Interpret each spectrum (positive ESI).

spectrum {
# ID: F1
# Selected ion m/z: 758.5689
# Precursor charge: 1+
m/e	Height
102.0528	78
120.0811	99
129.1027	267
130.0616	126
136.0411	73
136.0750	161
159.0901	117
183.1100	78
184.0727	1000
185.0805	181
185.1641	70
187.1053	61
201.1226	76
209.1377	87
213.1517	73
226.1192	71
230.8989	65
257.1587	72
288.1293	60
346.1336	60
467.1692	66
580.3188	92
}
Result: [M+H]+ of PC 34:2, C42H80NO8P (rule-based lipid annotation). It comes off at 992 s.
Peaks: 136.0750 C8H10NO+ | 184.0727 C5H15NO4P+ | 185.0805 C9H13O4+ | 209.1377 C9H21O5+ | 226.1192 C8H21NO4P+

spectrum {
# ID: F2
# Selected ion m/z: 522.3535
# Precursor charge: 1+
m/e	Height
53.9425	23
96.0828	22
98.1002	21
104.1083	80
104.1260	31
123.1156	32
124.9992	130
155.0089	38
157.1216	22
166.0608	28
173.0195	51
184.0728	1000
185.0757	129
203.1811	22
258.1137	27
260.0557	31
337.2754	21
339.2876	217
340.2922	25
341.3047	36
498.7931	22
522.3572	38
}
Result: Ion formula C26H53NO7P+; adduct and structure open. Class: Glycerophospholipids. (p = 1.00). It comes off at 556 s.
Peaks: 124.9992 C2H6O4P+ | 173.0195 C3H10O6P+ | 184.0728 C5H15NO4P+ | 339.2876 C21H39O3+ (loss of C5H14NO4P) | 522.3572 precursor

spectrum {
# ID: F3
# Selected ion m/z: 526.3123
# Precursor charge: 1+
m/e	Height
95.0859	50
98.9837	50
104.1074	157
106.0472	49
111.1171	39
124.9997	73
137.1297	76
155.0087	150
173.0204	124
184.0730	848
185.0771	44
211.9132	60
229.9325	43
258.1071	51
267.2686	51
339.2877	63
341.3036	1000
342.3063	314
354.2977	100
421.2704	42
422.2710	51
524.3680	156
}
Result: Lipid LPS 18:0 (C24H48NO9P, [M+H]+); chains and positions are not fixed. (p = 0.92). It comes off at 580 s.
Peaks: 95.0859 C7H11+ | 98.9837 H4O4P+ | 104.1074 C5H14NO+ | 124.9997 C2H6O4P+ | 173.0204 C3H10O6P+ | 184.0730 C5H15NO4P+ | 267.2686 C18H35O+ | 339.2877 C21H39O3+ (loss of C3H10NO6P) | 341.3036 C21H41O3+ (loss of C3H8NO6P) | 354.2977 C21H40NO3+ (loss of C3H9O6P) | 421.2704 C21H42O6P+ (loss of C3H7NO3)

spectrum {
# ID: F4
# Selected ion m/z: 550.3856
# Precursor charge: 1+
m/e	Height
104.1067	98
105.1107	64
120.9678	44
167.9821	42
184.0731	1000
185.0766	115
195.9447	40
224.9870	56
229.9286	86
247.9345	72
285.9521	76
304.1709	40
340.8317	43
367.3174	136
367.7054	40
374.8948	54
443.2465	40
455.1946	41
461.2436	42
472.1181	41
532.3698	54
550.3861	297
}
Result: [M+H]+ of LPC 20:1, C28H56NO7P (rule-based lipid annotation). It comes off at 577 s.
Peaks: 104.1067 C5H14NO+ | 120.9678 C2H2O4P+ | 184.0731 C5H15NO4P+ | 367.3174 C23H43O3+ (loss of C5H14NO4P) | 550.3861 precursor

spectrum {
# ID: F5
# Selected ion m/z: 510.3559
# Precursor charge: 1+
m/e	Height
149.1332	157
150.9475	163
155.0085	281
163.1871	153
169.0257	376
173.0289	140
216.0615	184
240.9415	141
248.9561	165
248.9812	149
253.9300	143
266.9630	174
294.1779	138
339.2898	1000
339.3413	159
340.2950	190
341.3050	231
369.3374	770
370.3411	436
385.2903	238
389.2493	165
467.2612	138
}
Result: LPE 20:0, C25H52NO7P, [M+H]+; lysophosphatidylethanolamine by its class-specific fragments. It comes off at 608 s.
Peaks: 149.1332 C11H17+ | 169.0257 C4H10O5P+ | 216.0615 C5H15NO6P+ | 339.2898 C21H39O3+ (loss of C4H14NO4P) | 341.3050 C21H41O3+ (loss of C4H12NO4P) | 369.3374 C23H45O3+ (loss of C2H8NO4P)

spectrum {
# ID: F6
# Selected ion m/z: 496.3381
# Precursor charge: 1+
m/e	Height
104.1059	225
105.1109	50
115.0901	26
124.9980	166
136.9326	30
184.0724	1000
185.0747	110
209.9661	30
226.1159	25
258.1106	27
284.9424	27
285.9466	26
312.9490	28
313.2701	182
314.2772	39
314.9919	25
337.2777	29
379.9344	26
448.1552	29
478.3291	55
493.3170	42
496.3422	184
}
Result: Lipid: LPC 16:0 (C24H50NO7P, [M+H]+). It comes off at 545 s.
Peaks: 104.1059 C5H14NO+ | 184.0724 C5H15NO4P+ | 478.3291 C24H49NO6P+ (loss of H2O) | 496.3422 precursor

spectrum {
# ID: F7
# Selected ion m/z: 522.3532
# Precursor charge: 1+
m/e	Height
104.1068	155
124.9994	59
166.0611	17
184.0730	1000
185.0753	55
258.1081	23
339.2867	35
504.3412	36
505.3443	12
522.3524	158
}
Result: Level 3: LPC 18:1 | C26H52NO7P | [M+H]+. It comes off at 535 s.
Peaks: 104.1068 C5H14NO+ | 124.9994 C2H6O4P+ | 184.0730 C5H15NO4P+ | 522.3524 precursor

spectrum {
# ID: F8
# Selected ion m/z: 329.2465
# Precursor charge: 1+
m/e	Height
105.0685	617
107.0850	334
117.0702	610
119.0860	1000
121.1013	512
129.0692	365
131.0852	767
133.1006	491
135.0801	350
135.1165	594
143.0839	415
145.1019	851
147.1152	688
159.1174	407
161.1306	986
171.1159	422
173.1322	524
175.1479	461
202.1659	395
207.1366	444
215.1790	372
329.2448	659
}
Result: Ion formula C22H33O2+; adduct and structure open. Class: Fatty Acyls. (p = 1.00). It comes off at 651 s.
Peaks: 105.0685 C8H9+ | 107.0850 C8H11+ | 117.0702 C9H9+ | 119.0860 C9H11+ | 121.1013 C9H13+ | 129.0692 C10H9+ | 131.0852 C10H11+ (loss of C12H22O2) | 133.1006 C10H13+ (loss of C12H20O2) | 135.0801 C9H11O+ (loss of C13H22O) | 135.1165 C10H15+ (loss of C12H18O2) | 145.1019 C11H13+ (loss of C11H20O2) | 159.1174 C12H15+ (loss of C10H18O2) | 171.1159 C13H15+ (loss of C9H18O2) | 173.1322 C13H17+ (loss of C9H16O2) | 175.1479 C13H19+ (loss of C9H14O2) | 207.1366 C13H19O2+ (loss of C9H14) | 215.1790 C16H23+ (loss of C6H10O2) | 329.2448 precursor

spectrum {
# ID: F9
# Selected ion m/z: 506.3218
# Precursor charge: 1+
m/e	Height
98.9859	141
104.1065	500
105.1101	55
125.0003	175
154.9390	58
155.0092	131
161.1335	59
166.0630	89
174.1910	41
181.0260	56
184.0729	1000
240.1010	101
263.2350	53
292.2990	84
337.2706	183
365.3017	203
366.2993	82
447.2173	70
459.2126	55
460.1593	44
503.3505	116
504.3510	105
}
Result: Ion formula C25H49NO7P+; adduct and structure open. (p = 0.98). It comes off at 549 s.
Peaks: 104.1065 C5H14NO+ | 125.0003 C2H6O4P+ | 155.0092 C3H8O5P+ | 161.1335 C12H17+ | 166.0630 C5H13NO3P+ | 181.0260 C5H10O5P+ | 184.0729 C5H15NO4P+ | 263.2350 C18H31O+ | 292.2990 C20H38N+ | 337.2706 C21H37O3+ (loss of C4H12NO4P) | 365.3017 C23H41O3+ (loss of C2H8NO4P) | 366.2993 C22H40NO3+ (loss of C3H9O4P)

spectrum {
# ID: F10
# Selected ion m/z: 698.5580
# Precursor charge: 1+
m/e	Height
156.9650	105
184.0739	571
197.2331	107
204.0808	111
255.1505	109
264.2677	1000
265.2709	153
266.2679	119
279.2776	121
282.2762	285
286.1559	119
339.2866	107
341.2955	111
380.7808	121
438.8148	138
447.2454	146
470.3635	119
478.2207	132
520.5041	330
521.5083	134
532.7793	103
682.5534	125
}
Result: Head-group and chain ions give hexosylceramide: HexCer 18:1;O2/16:1, C40H75NO8, [M+H]+. It comes off at 765 s.
Peaks: 204.0808 C15H10N+ | 264.2677 C18H34N+ | 339.2866 C21H39O3+ | 520.5041 C34H66NO2+ (loss of C6H10O6)

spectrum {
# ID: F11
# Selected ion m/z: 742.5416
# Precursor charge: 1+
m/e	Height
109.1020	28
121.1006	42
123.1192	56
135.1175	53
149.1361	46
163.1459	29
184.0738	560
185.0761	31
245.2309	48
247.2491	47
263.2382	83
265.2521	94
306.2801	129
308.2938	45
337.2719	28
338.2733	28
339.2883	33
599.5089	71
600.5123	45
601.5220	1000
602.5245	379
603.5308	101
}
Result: Ion formula C41H77NO8P+; adduct and structure open. (p = 0.99). It comes off at 789 s.
Peaks: 121.1006 C9H13+ | 135.1175 C10H15+ | 263.2382 C18H31O+ | 265.2521 C18H33O+ | 306.2801 C20H36NO+ | 308.2938 C20H38NO+ | 600.5123 C35H71NO4P+ (loss of C6H6O4) | 601.5220 C39H69O4+ (loss of C2H8NO4P)

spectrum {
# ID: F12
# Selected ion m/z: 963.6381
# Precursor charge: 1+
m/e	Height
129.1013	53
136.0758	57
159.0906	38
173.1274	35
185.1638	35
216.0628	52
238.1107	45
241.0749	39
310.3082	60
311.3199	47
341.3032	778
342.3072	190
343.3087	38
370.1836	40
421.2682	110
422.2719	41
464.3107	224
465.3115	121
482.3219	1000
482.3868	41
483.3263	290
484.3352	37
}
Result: Ion formula C46H97N2O14P2+; adduct and structure open. (p = 0.95). It comes off at 563 s.
Peaks: 136.0758 C8H10NO+ | 216.0628 C5H15NO6P+ | 310.3082 C20H40NO+ | 341.3032 C21H41O3+

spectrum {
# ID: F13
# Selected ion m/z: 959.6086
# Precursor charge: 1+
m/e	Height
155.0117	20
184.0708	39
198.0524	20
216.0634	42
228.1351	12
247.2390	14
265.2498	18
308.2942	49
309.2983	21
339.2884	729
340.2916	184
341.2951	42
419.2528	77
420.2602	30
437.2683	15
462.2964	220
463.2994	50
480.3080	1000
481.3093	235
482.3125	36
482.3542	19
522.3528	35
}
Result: Ion formula C46H93N2O14P2+; adduct and structure open. Class: Glycerophospholipids. (p = 0.97). It comes off at 533 s.
Peaks: 308.2942 C20H38NO+ | 339.2884 C21H39O3+

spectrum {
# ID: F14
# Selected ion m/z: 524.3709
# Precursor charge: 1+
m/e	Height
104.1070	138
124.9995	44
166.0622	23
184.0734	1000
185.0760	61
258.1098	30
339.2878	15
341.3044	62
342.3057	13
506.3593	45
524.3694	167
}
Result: [M+H]+ of LPC 18:0, C26H54NO7P (rule-based lipid annotation). It comes off at 566 s.
Peaks: 104.1070 C5H14NO+ | 124.9995 C2H6O4P+ | 184.0734 C5H15NO4P+ | 341.3044 C21H41O3+ (loss of C5H14NO4P) | 506.3593 C26H53NO6P+ (loss of H2O) | 524.3694 precursor

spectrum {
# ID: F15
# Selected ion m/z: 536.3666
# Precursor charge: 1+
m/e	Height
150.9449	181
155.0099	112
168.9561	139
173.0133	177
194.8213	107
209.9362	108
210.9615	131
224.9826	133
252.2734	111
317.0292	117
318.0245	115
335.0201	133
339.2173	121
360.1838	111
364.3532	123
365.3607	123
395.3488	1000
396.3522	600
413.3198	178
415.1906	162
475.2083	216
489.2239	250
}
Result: LPE 22:1, C27H54NO7P, [M+H]+; lysophosphatidylethanolamine by its class-specific fragments. The chain is known only by its carbons and double bonds. It comes off at 618 s.
Peaks: 155.0099 C3H8O5P+ | 395.3488 C25H47O3+ (loss of C2H8NO4P) | 413.3198 C24H46O3P+ (loss of C3H9NO4)

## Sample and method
Species: Homo sapiens
Instrument: maXis
Study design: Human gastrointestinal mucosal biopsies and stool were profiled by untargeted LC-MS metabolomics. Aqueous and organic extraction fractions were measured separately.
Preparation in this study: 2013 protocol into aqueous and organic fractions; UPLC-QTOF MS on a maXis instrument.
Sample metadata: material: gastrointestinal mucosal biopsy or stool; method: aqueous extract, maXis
Title: Human dataset
